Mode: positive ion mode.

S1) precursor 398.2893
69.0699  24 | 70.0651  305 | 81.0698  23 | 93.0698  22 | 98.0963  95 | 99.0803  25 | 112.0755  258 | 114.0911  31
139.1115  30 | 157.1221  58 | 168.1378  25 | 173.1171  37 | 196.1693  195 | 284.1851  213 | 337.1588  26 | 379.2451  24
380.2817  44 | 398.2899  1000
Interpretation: Ion formula probably C22H40NO5+. It comes off at 4.4 min.
Peak formulas, by exact mass: 69.0699 C5H9+; 70.0651 C4H8N+; 81.0698 C6H9+; 93.0698 C7H9+; 98.0963 C6H12N+; 99.0803 C6H11O+; 112.0755 C6H10NO+; 114.0911 C6H12NO+; 139.1115 C9H15O+; 157.1221 C9H17O2+; 168.1378 C10H18NO+; 173.1171 C9H17O3+; 196.1693 C12H22NO+; 284.1851 C15H26NO4+; 398.2899 precursor

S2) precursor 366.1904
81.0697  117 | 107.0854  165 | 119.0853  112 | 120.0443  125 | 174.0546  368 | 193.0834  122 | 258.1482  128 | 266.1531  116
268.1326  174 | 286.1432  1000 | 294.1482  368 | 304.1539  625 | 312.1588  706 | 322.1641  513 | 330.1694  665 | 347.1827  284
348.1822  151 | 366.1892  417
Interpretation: Likely formula C19H27NO6 ([M+H]+, ion C19H28NO6+). It comes off at 4.7 min.
Peak formulas, by exact mass: 81.0697 C6H9+; 107.0854 C8H11+; 119.0853 C9H11+; 120.0443 C7H6NO+; 174.0546 C10H8NO2+; 258.1482 C16H20NO2+; 266.1531 C18H20NO+; 268.1326 C17H18NO2+ loss of C2H10O4; 286.1432 C17H20NO3+ loss of C2H8O3; 294.1482 C19H20NO2+ loss of H8O4; 304.1539 C17H22NO4+ loss of C2H6O2; 312.1588 C19H22NO3+ loss of 3 H2O; 322.1641 C17H24NO5+ loss of C2H4O; 330.1694 C19H24NO4+ loss of 2 H2O; 366.1892 precursor

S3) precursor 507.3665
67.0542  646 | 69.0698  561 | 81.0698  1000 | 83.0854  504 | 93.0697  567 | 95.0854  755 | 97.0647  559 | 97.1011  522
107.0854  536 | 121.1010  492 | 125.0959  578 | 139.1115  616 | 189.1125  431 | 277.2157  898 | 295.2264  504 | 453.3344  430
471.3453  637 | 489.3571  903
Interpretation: The ion is C30H51O6+. It comes off at 4.7 min.
Peak formulas, by exact mass: 67.0542 C5H7+; 69.0698 C5H9+; 81.0698 C6H9+; 83.0854 C6H11+; 93.0697 C7H9+; 95.0854 C7H11+; 97.0647 C6H9O+; 97.1011 C7H13+; 107.0854 C8H11+; 125.0959 C8H13O+; 139.1115 C9H15O+; 189.1125 C9H17O4+; 277.2157 C18H29O2+; 295.2264 C18H31O3+; 453.3344 C30H45O3+ loss of 3 H2O; 471.3453 C30H47O4+ loss of 2 H2O; 489.3571 C30H49O5+ loss of H2O

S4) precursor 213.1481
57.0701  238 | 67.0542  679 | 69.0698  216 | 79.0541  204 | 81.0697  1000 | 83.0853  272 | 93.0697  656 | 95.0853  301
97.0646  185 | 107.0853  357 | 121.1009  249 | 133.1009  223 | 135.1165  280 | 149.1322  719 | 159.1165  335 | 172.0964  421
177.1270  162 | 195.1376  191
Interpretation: The ion is C12H21O3+. It comes off at 4.6 min.
Peak formulas, by exact mass: 57.0701 C4H9+; 67.0542 C5H7+; 69.0698 C5H9+; 79.0541 C6H7+; 81.0697 C6H9+; 83.0853 C6H11+; 93.0697 C7H9+; 95.0853 C7H11+; 97.0646 C6H9O+; 107.0853 C8H11+; 133.1009 C10H13+ loss of C2H8O3; 135.1165 C10H15+ loss of C2H6O3; 149.1322 C11H17+ loss of CH2O2 + H2O; 159.1165 C12H15+ loss of 3 H2O; 177.1270 C12H17O+ loss of 2 H2O; 195.1376 C12H19O2+ loss of H2O

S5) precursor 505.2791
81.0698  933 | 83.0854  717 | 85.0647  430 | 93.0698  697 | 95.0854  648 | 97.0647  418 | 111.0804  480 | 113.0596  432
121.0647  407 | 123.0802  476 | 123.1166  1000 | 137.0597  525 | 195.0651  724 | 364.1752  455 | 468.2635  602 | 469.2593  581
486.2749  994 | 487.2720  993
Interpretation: The ion is C28H41O8+. It comes off at 4.4 min.
Peak formulas, by exact mass: 81.0698 C6H9+; 83.0854 C6H11+; 85.0647 C5H9O+; 93.0698 C7H9+; 95.0854 C7H11+; 97.0647 C6H9O+; 111.0804 C7H11O+; 113.0596 C6H9O2+; 121.0647 C8H9O+; 123.0802 C8H11O+; 123.1166 C9H15+; 137.0597 C8H9O2+; 195.0651 C10H11O4+

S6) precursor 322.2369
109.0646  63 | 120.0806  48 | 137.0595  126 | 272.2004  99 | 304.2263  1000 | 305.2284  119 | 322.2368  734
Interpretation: Likely formula C19H31NO3 ([M+H]+, ion C19H32NO3+). It comes off at 4.3 min.
Peak formulas, by exact mass: 109.0646 C7H9O+; 120.0806 C8H10N+; 137.0595 C8H9O2+; 272.2004 C18H26NO+ loss of CH6O2; 304.2263 C19H30NO2+ loss of H2O; 322.2368 precursor

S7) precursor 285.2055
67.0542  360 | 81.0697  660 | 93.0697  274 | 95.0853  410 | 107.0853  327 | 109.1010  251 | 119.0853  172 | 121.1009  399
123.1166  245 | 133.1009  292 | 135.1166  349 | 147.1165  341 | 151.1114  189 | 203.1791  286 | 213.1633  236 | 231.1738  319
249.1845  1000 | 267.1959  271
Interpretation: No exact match. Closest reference: FA 18:2;O3 ([M+H-H2O]+ 311.2217), shifted by -26.0157 (-C2H2). (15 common, 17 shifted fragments) That gives C16H29O4+. The scaffold is a hypothesis. It comes off at 4.7 min.
Peak formulas, by exact mass: 67.0542 C5H7+; 81.0697 C6H9+; 93.0697 C7H9+; 95.0853 C7H11+; 107.0853 C8H11+; 109.1010 C8H13+; 119.0853 C9H11+; 123.1166 C9H15+; 133.1009 C10H13+; 135.1166 C10H15+; 147.1165 C11H15+; 151.1114 C10H15O+; 203.1791 C15H23+ loss of CH6O4; 213.1633 C16H21+ loss of H8O4; 231.1738 C16H23O+ loss of 3 H2O; 249.1845 C16H25O2+ loss of 2 H2O; 267.1959 C16H27O3+ loss of H2O

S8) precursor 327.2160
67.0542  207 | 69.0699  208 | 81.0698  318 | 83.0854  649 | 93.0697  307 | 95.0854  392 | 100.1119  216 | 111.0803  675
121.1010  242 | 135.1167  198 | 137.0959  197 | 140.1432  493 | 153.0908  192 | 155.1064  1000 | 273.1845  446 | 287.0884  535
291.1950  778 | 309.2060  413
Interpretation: The ion is C18H31O5+. It comes off at 4.2 min.
Peak formulas, by exact mass: 67.0542 C5H7+; 69.0699 C5H9+; 81.0698 C6H9+; 83.0854 C6H11+; 93.0697 C7H9+; 95.0854 C7H11+; 111.0803 C7H11O+; 135.1167 C10H15+; 137.0959 C9H13O+; 153.0908 C9H13O2+; 155.1064 C9H15O2+; 273.1845 C18H25O2+ loss of 3 H2O; 291.1950 C18H27O3+ loss of 2 H2O; 309.2060 C18H29O4+ loss of H2O

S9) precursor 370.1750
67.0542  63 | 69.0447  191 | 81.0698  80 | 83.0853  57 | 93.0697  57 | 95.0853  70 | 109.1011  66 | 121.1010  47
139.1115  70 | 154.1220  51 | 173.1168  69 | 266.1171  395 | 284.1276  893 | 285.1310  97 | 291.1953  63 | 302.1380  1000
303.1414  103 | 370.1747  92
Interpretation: Ion formula probably C20H24N3O4+. It comes off at 4.6 min.
Peak formulas, by exact mass: 67.0542 C5H7+; 69.0447 C3H5N2+; 81.0698 C6H9+; 83.0853 C6H11+; 93.0697 C7H9+; 95.0853 C7H11+; 109.1011 C8H13+; 139.1115 C9H15O+; 154.1220 C9H16NO+; 173.1168 C9H17O3+; 266.1171 C17H16NO2+; 284.1276 C17H18NO3+ loss of C3H6N2O; 302.1380 C17H20NO4+ loss of C3H4N2; 370.1747 precursor

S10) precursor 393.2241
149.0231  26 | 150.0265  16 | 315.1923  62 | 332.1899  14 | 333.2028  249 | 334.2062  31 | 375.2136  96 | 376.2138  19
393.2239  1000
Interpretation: Likely formula C20H34O6 ([M+Na]+, ion C20H34NaO6+). It comes off at 4.7 min.
Peak formulas, by exact mass: 149.0231 C8H5O3+; 315.1923 C18H28NaO3+ loss of C2H6O3; 333.2028 C18H30NaO4+ loss of C2H4O2; 375.2136 C20H32NaO5+ loss of H2O; 393.2239 precursor

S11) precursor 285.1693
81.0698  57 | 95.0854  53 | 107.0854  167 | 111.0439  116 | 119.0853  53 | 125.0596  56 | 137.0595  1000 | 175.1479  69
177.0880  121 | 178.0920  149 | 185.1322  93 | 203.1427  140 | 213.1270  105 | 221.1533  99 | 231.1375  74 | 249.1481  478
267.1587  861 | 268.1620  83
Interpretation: The ion is C15H25O5+. It comes off at 4.5 min.
Peak formulas, by exact mass: 81.0698 C6H9+; 95.0854 C7H11+; 107.0854 C8H11+; 111.0439 C6H7O2+; 119.0853 C9H11+; 125.0596 C7H9O2+; 137.0595 C8H9O2+; 175.1479 C13H19+; 185.1322 C14H17+; 203.1427 C14H19O+ loss of CH6O4; 213.1270 C15H17O+ loss of H8O4; 221.1533 C14H21O2+ loss of CH2O2 + H2O; 231.1375 C15H19O2+ loss of 3 H2O; 249.1481 C15H21O3+ loss of 2 H2O; 267.1587 C15H23O4+ loss of H2O

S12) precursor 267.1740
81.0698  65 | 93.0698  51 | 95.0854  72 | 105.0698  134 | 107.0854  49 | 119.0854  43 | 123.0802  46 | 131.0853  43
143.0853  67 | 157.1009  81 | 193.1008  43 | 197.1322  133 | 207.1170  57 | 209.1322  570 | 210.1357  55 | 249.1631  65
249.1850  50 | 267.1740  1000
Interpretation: The ion is C19H23O+. It comes off at 4.4 min.
Peak formulas, by exact mass: 81.0698 C6H9+; 93.0698 C7H9+; 95.0854 C7H11+; 105.0698 C8H9+; 107.0854 C8H11+; 119.0854 C9H11+; 123.0802 C8H11O+; 131.0853 C10H11+; 143.0853 C11H11+; 157.1009 C12H13+; 193.1008 C15H13+ loss of C4H10O; 197.1322 C15H17+ loss of C4H6O; 207.1170 C16H15+ loss of C3H8O; 209.1322 C16H17+ loss of C3H6O; 249.1631 C19H21+ loss of H2O; 267.1740 precursor

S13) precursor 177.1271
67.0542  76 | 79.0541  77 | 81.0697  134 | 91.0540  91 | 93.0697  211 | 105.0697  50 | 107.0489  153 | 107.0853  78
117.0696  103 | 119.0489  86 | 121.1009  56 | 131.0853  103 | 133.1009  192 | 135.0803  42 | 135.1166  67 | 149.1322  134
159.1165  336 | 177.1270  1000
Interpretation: The ion is C12H17O+. It comes off at 4.6 min.
Peak formulas, by exact mass: 67.0542 C5H7+; 79.0541 C6H7+ loss of C6H10O; 81.0697 C6H9+ loss of C6H8O; 91.0540 C7H7+ loss of C5H10O; 93.0697 C7H9+ loss of C5H8O; 105.0697 C8H9+ loss of C4H8O; 107.0489 C7H7O+ loss of C5H10; 107.0853 C8H11+ loss of C4H6O; 117.0696 C9H9+ loss of C3H8O; 119.0489 C8H7O+ loss of C4H10; 131.0853 C10H11+ loss of C2H6O; 133.1009 C10H13+ loss of C2H4O; 135.0803 C9H11O+ loss of C3H6; 135.1166 C10H15+ loss of C2H2O; 149.1322 C11H17+ loss of CO; 159.1165 C12H15+ loss of H2O; 177.1270 precursor

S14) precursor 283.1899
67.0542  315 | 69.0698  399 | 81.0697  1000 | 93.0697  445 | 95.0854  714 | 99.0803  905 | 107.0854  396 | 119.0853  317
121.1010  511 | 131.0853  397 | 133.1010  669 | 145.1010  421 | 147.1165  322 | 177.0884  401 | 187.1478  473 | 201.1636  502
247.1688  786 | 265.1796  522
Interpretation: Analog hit: FA 18:2;O3 | [M+H-H2O]+ | delta -28.0313 | -C2H4. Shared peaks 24, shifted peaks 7. That gives C16H27O4+. The scaffold is a hypothesis. It comes off at 4.8 min.
Peak formulas, by exact mass: 67.0542 C5H7+; 69.0698 C5H9+; 81.0697 C6H9+; 93.0697 C7H9+; 95.0854 C7H11+; 107.0854 C8H11+; 119.0853 C9H11+; 131.0853 C10H11+; 133.1010 C10H13+; 145.1010 C11H13+; 147.1165 C11H15+; 201.1636 C15H21+ loss of CH6O4; 247.1688 C16H23O2+ loss of 2 H2O; 265.1796 C16H25O3+ loss of H2O

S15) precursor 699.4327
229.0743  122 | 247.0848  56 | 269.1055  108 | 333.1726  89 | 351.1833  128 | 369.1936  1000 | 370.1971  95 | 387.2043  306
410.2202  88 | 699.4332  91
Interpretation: Unknown. It comes off at 4.6 min.

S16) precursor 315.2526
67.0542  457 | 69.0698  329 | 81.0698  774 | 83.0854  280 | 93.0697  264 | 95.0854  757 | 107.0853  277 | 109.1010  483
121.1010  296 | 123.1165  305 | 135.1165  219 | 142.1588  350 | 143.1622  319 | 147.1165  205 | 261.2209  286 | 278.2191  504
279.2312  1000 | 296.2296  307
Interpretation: The ion is C18H35O4+. It comes off at 4.6 min.
Peak formulas, by exact mass: 67.0542 C5H7+; 69.0698 C5H9+; 81.0698 C6H9+; 83.0854 C6H11+; 93.0697 C7H9+; 95.0854 C7H11+; 107.0853 C8H11+; 109.1010 C8H13+; 123.1165 C9H15+; 135.1165 C10H15+; 147.1165 C11H15+; 261.2209 C18H29O+ loss of 3 H2O; 279.2312 C18H31O2+ loss of 2 H2O

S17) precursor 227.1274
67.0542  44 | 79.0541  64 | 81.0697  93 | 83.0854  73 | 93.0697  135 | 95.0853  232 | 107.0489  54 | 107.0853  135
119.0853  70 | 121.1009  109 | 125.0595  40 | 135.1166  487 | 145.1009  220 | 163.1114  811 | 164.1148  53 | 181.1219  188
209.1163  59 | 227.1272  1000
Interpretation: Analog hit: Dodecanedioic acid | O=C(O)CCCCCCCCCCC(=O)O | [M+H]+ | delta -4.0313 | -H4. (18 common, 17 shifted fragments) Formula C12H18O4, [M+H]+. Likely change: four fewer hydrogens (two more double bonds or rings). The formula is firmer than the structure. It comes off at 4.1 min.
Peak formulas, by exact mass: 67.0542 C5H7+; 79.0541 C6H7+; 81.0697 C6H9+; 83.0854 C6H11+; 93.0697 C7H9+; 95.0853 C7H11+; 107.0489 C7H7O+; 107.0853 C8H11+; 119.0853 C9H11+; 125.0595 C7H9O2+; 135.1166 C10H15+ loss of C2H4O4; 145.1009 C11H13+ loss of CH6O4; 163.1114 C11H15O+ loss of CH2O2 + H2O; 181.1219 C11H17O2+ loss of CH2O2; 209.1163 C12H17O3+ loss of H2O; 227.1272 precursor

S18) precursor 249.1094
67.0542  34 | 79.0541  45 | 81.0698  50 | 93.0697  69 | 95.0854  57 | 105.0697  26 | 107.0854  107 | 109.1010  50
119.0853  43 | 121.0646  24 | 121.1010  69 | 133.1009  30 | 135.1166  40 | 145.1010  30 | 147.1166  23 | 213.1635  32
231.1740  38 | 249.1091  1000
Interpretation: Likely formula C12H18O4 ([M+Na]+, ion C12H18NaO4+). It comes off at 4.1 min.
Peak formulas, by exact mass: 67.0542 C5H7+; 79.0541 C6H7+; 81.0698 C6H9+; 93.0697 C7H9+; 95.0854 C7H11+; 105.0697 C8H9+; 107.0854 C8H11+; 109.1010 C8H13+; 119.0853 C9H11+; 121.0646 C8H9O+; 133.1009 C10H13+; 135.1166 C10H15+; 145.1010 C11H13+; 147.1166 C11H15+; 249.1091 precursor

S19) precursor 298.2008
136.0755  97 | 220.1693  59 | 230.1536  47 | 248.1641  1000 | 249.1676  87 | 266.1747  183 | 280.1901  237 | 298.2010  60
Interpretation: Likely formula C16H27NO4 ([M+H]+, ion C16H28NO4+). It comes off at 4.7 min.
Peak formulas, by exact mass: 136.0755 C8H10NO+; 220.1693 C14H22NO+ loss of C2H6O3; 230.1536 C15H20NO+ loss of CH8O3; 248.1641 C15H22NO2+ loss of CH6O2; 266.1747 C15H24NO3+ loss of CH4O; 280.1901 C16H26NO3+ loss of H2O; 298.2010 precursor

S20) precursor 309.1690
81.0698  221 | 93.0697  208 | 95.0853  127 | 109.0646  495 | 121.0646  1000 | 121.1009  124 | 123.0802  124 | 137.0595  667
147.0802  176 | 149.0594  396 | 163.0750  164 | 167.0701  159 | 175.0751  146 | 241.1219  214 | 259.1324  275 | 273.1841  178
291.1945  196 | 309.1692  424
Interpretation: The ion is C17H25O5+. It comes off at 4.1 min.
Peak formulas, by exact mass: 81.0698 C6H9+; 93.0697 C7H9+; 95.0853 C7H11+; 109.0646 C7H9O+; 121.0646 C8H9O+; 123.0802 C8H11O+; 137.0595 C8H9O2+; 147.0802 C10H11O+; 149.0594 C9H9O2+; 163.0750 C10H11O2+; 167.0701 C9H11O3+; 175.0751 C11H11O2+; 241.1219 C16H17O2+ loss of CH8O3; 259.1324 C16H19O3+ loss of CH6O2; 309.1692 precursor

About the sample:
Species: Alternaria
Mass spectrometer: Q Exactive
Preparation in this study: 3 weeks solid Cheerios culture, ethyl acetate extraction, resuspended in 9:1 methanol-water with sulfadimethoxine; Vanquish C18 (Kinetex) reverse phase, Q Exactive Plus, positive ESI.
Extract: ethyl acetate
Time: 3 weeks
Material: fungal culture extract
Method: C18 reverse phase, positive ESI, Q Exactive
Dataset: Chemical and Genetic Fungal Diversity
Accession: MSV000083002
